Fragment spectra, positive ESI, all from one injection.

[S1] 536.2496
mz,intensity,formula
181.102,2,
195.081,21,C14H11O+
225.092,21,C15H13O2+
243.102,100,C15H15O3+
356.186,7,C21H26NO4+
ID: Composition C27H38NO10+; not identified further. Estimated probability 0.90. RT = 540 s

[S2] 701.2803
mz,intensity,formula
70.066,10,C4H8N+
72.081,3,
81.070,3,
84.081,4,
86.097,7,C5H12N+
95.085,3,
147.044,4,C9H7O2+
148.037,5,C6H7NNaO2+
179.056,18,
180.063,3,
188.068,5,C9H11NNaO2+
321.121,12,
327.132,4,
345.143,9,
349.115,3,
359.099,4,
468.191,7,
472.184,5,C25H27N3NaO5+
486.204,10,
512.179,9,C27H27N3NaO6+
513.188,7,
514.199,3,
544.205,4,
625.262,7,C33H38N4NaO7+
669.255,100,C34H38N4NaO9+
701.279,67,precursor
ID: Likely formula C35H42N4O10 ([M+Na]+, ion C35H42N4NaO10+). Likely class: Tetrapyrroles and derivatives. Estimated probability 0.93. RT = 541 s.
Structure candidates for C35H42N4O10 [M+Na]+, most likely first: 0.40 Hv-NCC-1, COC(=O)C1C(=O)c2c([nH]c(Cc3[nH]c(C=O)c(C)c3CCO)c2C)C1c1[nH]c(CC2NC(=O)C(C(O)CO)=C2C)c(C)c1CCC(=O)O; 0.60 none of these

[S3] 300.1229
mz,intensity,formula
91.054,10,C7H7+
93.070,5,C7H9+
103.054,3,
117.034,3,
119.049,18,C8H7O+
121.065,41,C8H9O+
135.044,8,C8H7O2+
137.060,8,C8H9O2+
138.091,3,
145.029,9,C9H5O2+
147.044,100,C9H7O2+
163.039,80,C9H7O3+
300.123,14,precursor
ID: Composition C17H18NO4+; not identified further. Likely class: Cinnamic acids and derivatives. Estimated probability 1.00. RT = 541 s

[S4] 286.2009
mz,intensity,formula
70.066,59,C4H8N+
81.070,3,
84.081,5,C5H10N+
93.070,3,
107.086,3,
116.071,100,C5H10NO2+
130.087,9,C6H12NO2+
135.117,3,
222.186,3,
240.196,4,C14H26NO2+
268.191,24,C15H26NO3+
286.201,13,precursor
ID: Composition C15H28NO4+; not identified further. Likely class: Carboxylic acids and derivatives. Estimated probability 1.00. RT = 542 s

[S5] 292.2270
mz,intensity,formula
80.050,3,
81.070,3,
86.060,4,C4H8NO+
91.054,2,
93.057,3,
93.070,2,
94.065,12,C6H8N+
95.086,3,
106.065,3,
109.065,2,
121.065,5,C8H9O+
150.128,93,C10H16N+
152.057,3,
164.144,3,
180.088,3,
274.188,3,
274.217,7,C18H28NO+
292.227,100,precursor
ID: Best ion formula, uncertain: C18H30NO2+. Estimated probability 0.73. RT = 544 s

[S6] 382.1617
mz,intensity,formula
81.070,2,
84.045,9,C4H6NO+
86.097,4,
101.071,3,
129.066,6,C5H9N2O2+
130.050,17,C5H8NO3+
136.040,4,C7H6NO2+
147.077,19,C5H11N2O3+
153.042,5,
164.107,14,C10H14NO+
190.087,34,C11H12NO2+
207.113,50,C11H15N2O2+
208.097,100,C11H14NO3+
218.082,4,C12H12NO3+
236.092,4,
364.150,3,
ID: Likely formula C17H23N3O7 ([M+H]+, ion C17H24N3O7+). Estimated probability 0.98. RT = 544 s

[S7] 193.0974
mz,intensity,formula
91.054,2,
105.070,2,
119.086,2,
132.068,2,
133.076,4,C8H9N2+
133.101,5,
134.084,2,
147.092,84,C9H11N2+
148.100,2,
163.087,2,
165.103,2,
175.087,35,C10H11N2O+
175.112,2,
193.098,100,precursor
ID: Composition C10H13N2O2+; not identified further. Estimated probability 0.99. RT = 544 s

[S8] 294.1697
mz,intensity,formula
83.086,3,
86.060,5,C4H8NO+
87.064,2,
91.054,3,
93.070,4,C7H9+
111.081,3,
121.065,100,C8H9O+
138.092,6,C8H12NO+
139.076,3,
197.079,3,
276.160,16,C16H22NO3+
276.203,2,
ID: Composition C16H24NO4+; not identified further. Estimated probability 1.00. RT = 545 s

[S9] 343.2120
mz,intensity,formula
79.055,15,C6H7+
81.034,16,C5H5O+
81.070,15,C6H9+
91.054,25,C7H7+
93.070,51,C7H9+
95.086,11,C7H11+
97.101,16,C7H13+
105.070,11,C8H9+
107.086,33,C8H11+
109.101,12,C8H13+
117.070,14,C9H9+
119.086,20,C9H11+
121.101,10,C9H13+
125.096,15,C8H13O+
131.086,20,C10H11+
133.101,12,C10H13+
135.081,100,C9H11O+
145.102,9,C11H13+
163.076,24,C10H11O2+
181.086,27,C10H13O3+
189.112,12,C9H17O4+
225.164,15,C17H21+
243.174,10,C17H23O+
261.185,58,C17H25O2+
271.170,9,C18H23O2+
289.180,66,C18H25O3+
307.190,25,C18H27O4+
325.128,14,
ID: Likely formula C18H30O6 ([M+H]+, ion C18H31O6+). Estimated probability 0.92. RT = 546 s

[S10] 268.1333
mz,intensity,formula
81.045,3,
91.054,3,
93.070,5,C7H9+
95.049,2,
103.054,16,C8H7+
116.071,2,
121.065,47,C8H9O+
125.071,2,
131.049,100,C9H7O+
250.192,4,
268.134,10,precursor
ID: Composition C17H18NO2+; not identified further. Likely class: Cinnamic acids and derivatives. Estimated probability 1.00. RT = 548 s

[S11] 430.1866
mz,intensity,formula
81.070,3,
85.029,6,C4H5O2+
86.060,5,C4H8NO+
86.097,2,
87.044,5,C4H7O2+
91.054,3,
93.070,5,C7H9+
95.049,2,
95.086,2,
98.060,3,
103.054,10,C8H7+
104.071,6,C4H10NO2+
107.086,3,
121.065,37,C8H9O+
131.049,100,C9H7O+
132.012,2,
139.112,3,
186.149,3,
228.106,4,
244.170,2,
268.134,59,C17H18NO2+
301.180,3,
310.237,3,
ID: Likely formula C23H27NO7 ([M+H]+, ion C23H28NO7+). Likely class: Organooxygen compounds. Estimated probability 0.95. RT = 548 s.
Structure candidates for C23H27NO7 [M+H]+, most likely first: 0.19 O=C(C=Cc1ccccc1)NCCc1ccc(OC2OC(CO)C(O)C(O)C2O)cc1 (in silico); 0.81 none of these

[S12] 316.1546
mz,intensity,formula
91.054,2,
93.070,4,
103.054,2,
121.065,100,C8H9O+
137.060,48,C8H9O2+
138.092,30,C8H12NO+
316.155,9,precursor
ID: Likely formula C18H21NO4 ([M+H]+, ion C18H22NO4+). Likely class: Phenols. Estimated probability 0.99. RT = 549 s.
Structure candidates for C18H21NO4 [M+H]+, most likely first: 0.46 n-dihydroferuloyltyramine, COc1cc(CCC(=O)NCCc2ccc(O)cc2)ccc1O; 0.54 none of these

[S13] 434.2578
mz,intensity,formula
76.022,13,C2H6NS+
79.055,27,C6H7+
81.070,58,C6H9+
83.086,20,C6H11+
91.054,18,C7H7+
93.070,39,C7H9+
95.086,31,C7H11+
97.101,24,C7H13+
100.112,26,C6H14N+
105.070,14,C8H9+
107.086,30,C8H11+
109.101,25,C8H13+
121.065,24,C8H9O+
121.101,16,C9H13+
122.027,34,C3H8NO2S+
125.096,26,C8H13O+
147.117,14,C11H15+
148.061,21,C5H10NO4+
165.128,18,C11H17O+
173.118,14,C9H17O3+
187.079,50,C9H15O2S+
202.090,13,C9H16NO2S+
204.106,100,C9H18NO2S+
215.098,14,
277.216,91,C18H29O2+
295.226,45,C18H31O3+
398.237,80,C21H36NO4S+
416.247,17,C21H38NO5S+
ID: Likely formula C21H39NO6S ([M+H]+, ion C21H40NO6S+). Estimated probability 0.95. RT = 550 s

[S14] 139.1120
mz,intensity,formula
71.050,4,C4H7O+
79.055,30,C6H7+
81.070,42,C6H9+
83.049,44,C5H7O+
83.086,5,C6H11+
91.054,6,C7H7+
93.070,66,C7H9+
95.049,9,C6H7O+
95.086,54,C7H11+
97.029,2,
97.065,30,C6H9O+
97.101,8,C7H13+
98.984,2,
105.070,2,
111.008,12,
111.044,4,
111.081,5,C7H11O+
111.117,6,C8H15+
116.002,2,
116.972,16,
121.029,2,
121.065,3,
121.101,50,C9H13+
122.069,3,
129.018,2,
139.112,100,precursor
ID: Composition C9H15O+; not identified further. Estimated probability 1.00. RT = 551 s

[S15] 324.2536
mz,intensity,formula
82.065,2,
93.070,1,
94.065,1,
95.086,1,
97.101,1,
108.081,1,
109.101,3,C8H13+
126.128,1,
138.128,17,C9H16N+
150.128,3,C10H16N+
164.144,1,
179.107,1,
246.221,1,
264.196,2,
264.232,3,C17H30NO+
274.217,2,C18H28NO+
292.227,43,C18H30NO2+
296.222,1,
296.258,2,
306.242,2,C19H32NO2+
324.254,100,precursor
ID: Composition C19H34NO3+; not identified further. Estimated probability 1.00. RT = 551 s

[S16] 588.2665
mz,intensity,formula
81.034,3,
84.081,3,
85.029,73,C4H5O2+
91.039,4,
97.029,21,C5H5O2+
99.044,3,
109.029,7,C6H5O2+
121.065,2,
127.039,25,C6H7O3+
145.050,38,C6H9O4+
145.065,10,C10H9O+
159.081,23,C11H11O+
163.060,8,C6H11O5+
163.076,8,C10H11O2+
172.088,3,
173.060,12,C11H9O2+
173.096,14,C12H13O+
187.076,3,
187.109,3,
191.071,9,C11H11O3+
201.128,33,C14H17O+
229.123,100,C15H17O2+
247.133,96,C15H19O3+
447.348,4,
ID: Likely formula C27H38O13 ([M+NH4]+, ion C27H42NO13+). Estimated probability 0.99. RT = 552 s

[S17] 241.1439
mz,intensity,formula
79.055,87,C6H7+
81.070,100,C6H9+
91.054,92,C7H7+
93.070,84,C7H9+
95.086,65,C7H11+
105.070,73,C8H9+
107.049,71,C7H7O+
117.070,74,C9H9+
121.065,90,C8H9O+
128.062,55,C10H8+•
129.070,84,C10H9+
131.086,95,C10H11+
141.070,65,C11H9+
143.086,94,C11H11+
145.101,81,C11H13+
155.086,59,C12H11+
157.101,58,C12H13+
159.117,80,C12H15+
167.085,47,
169.101,55,C13H13+
171.081,59,C12H11O+
171.117,50,
181.101,55,
183.117,69,
185.096,48,
187.112,54,C13H15O+
205.123,91,C13H17O2+
223.151,44,
ID: Best ion formula, uncertain: C13H21O4+. Estimated probability 0.79. RT = 553 s

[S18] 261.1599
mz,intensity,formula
72.081,4,
103.054,17,C8H7+
113.108,4,
114.092,7,C6H12NO+
115.087,2,
131.049,100,C9H7O+
131.118,9,C6H15N2O+
144.081,13,C10H10N+
157.098,6,C7H13N2O2+
202.123,4,
261.160,9,precursor
ID: Composition C15H21N2O2+; not identified further. Likely class: Cinnamic acids and derivatives. Estimated probability 0.99. RT = 554 s

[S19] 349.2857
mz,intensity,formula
94.065,7,C6H8N+
106.065,4,C7H8N+
108.081,10,C7H10N+
120.081,4,
134.096,2,
150.128,7,C10H16N+
164.144,72,C11H18N+
176.144,9,C12H18N+
190.159,4,
218.155,2,
236.165,3,
250.180,46,C15H24NO2+
260.237,6,C18H30N+
262.181,5,C16H24NO2+
276.232,2,
288.232,42,C19H30NO+
294.243,5,C18H32NO2+
306.243,100,C19H32NO2+
332.259,79,C21H34NO2+
349.286,34,precursor
ID: Composition C21H37N2O2+; not identified further. Estimated probability 0.92. RT = 555 s

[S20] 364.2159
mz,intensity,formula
79.055,18,C6H7+
81.070,84,C6H9+
83.086,44,C6H11+
91.054,23,C7H7+
93.070,26,C7H9+
95.086,100,C7H11+
97.101,44,C7H13+
105.070,23,C8H9+
107.086,36,C8H11+
109.101,85,C8H13+
119.086,38,C9H11+
121.101,26,C9H13+
123.117,42,C9H15+
133.101,51,C10H13+
147.117,32,C11H15+
165.164,35,C12H21+
189.164,98,C14H21+
197.136,32,C12H21S+
207.175,69,C14H23O+
257.157,40,C14H25O2S+
265.163,20,C16H25OS+
283.173,65,C16H27O2S+
293.156,22,C17H25O2S+
301.183,17,C16H29O3S+
328.194,19,C17H30NO3S+
329.178,60,C17H29O4S+
346.205,82,C17H32NO4S+
364.216,49,precursor
ID: Likely formula C17H33NO5S ([M+H]+, ion C17H34NO5S+). Likely class: Carboxylic acids and derivatives. Estimated probability 0.94. RT = 555 s

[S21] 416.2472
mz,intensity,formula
79.055,21,C6H7+
81.070,23,C6H9+
91.054,10,C7H7+
93.070,32,C7H9+
95.086,19,C7H11+
97.101,6,C7H13+
105.070,12,C8H9+
107.086,27,C8H11+
109.101,10,C8H13+
119.086,10,C9H11+
121.101,18,C9H13+
122.027,8,C3H8NO2S+
131.086,7,C10H11+
133.102,10,C10H13+
135.117,28,C10H15+
145.101,6,C11H13+
147.117,11,C11H15+
149.133,17,C11H17+
159.117,6,C12H15+
161.133,7,C12H17+
163.149,5,C12H19+
259.206,12,C18H27O+
277.216,100,C18H29O2+
291.178,5,C18H27OS+
309.188,6,C18H29O2S+
384.265,22,
398.237,14,C21H36NO4S+
416.248,5,precursor
ID: Likely formula C21H37NO5S ([M+H]+, ion C21H38NO5S+). Estimated probability 0.96. RT = 556 s

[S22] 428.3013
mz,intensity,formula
70.066,10,C4H8N+
71.086,16,C5H11+
81.070,12,C6H9+
86.060,27,C4H8NO+
87.044,37,C4H7O2+
93.070,11,C7H9+
97.101,8,C7H13+
98.060,74,C5H8NO+
99.081,13,C6H11O+
109.101,21,C8H13+
112.076,79,C6H10NO+
125.096,9,C8H13O+
126.055,24,C6H8NO2+
130.086,56,C6H12NO2+
133.101,10,C10H13+
139.112,28,C9H15O+
155.107,10,C9H15O2+
168.139,9,C10H18NO+
173.117,29,C9H17O3+
179.107,9,C11H15O2+
186.149,66,C10H20NO2+
187.133,15,C10H19O3+
228.160,75,C12H22NO3+
242.175,25,C13H24NO3+
264.160,14,
314.196,100,C16H28NO5+
410.291,15,C23H40NO5+
428.301,36,precursor
ID: Best ion formula, uncertain: C23H42NO6+. Estimated probability 0.70. RT = 557 s

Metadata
Organism: Solanum lycopersicum
MS platform: Q Exactive
Study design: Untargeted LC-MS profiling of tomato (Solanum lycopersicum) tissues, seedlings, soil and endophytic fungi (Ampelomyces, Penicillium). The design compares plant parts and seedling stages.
Sample: method: Scherzo column, positive ESI, Q Exactive; extract: methanol-water (1:1); material: Endocarp
Dataset: Tomato Endophyte Positive Mode
Keywords: Tomato, Endophyte
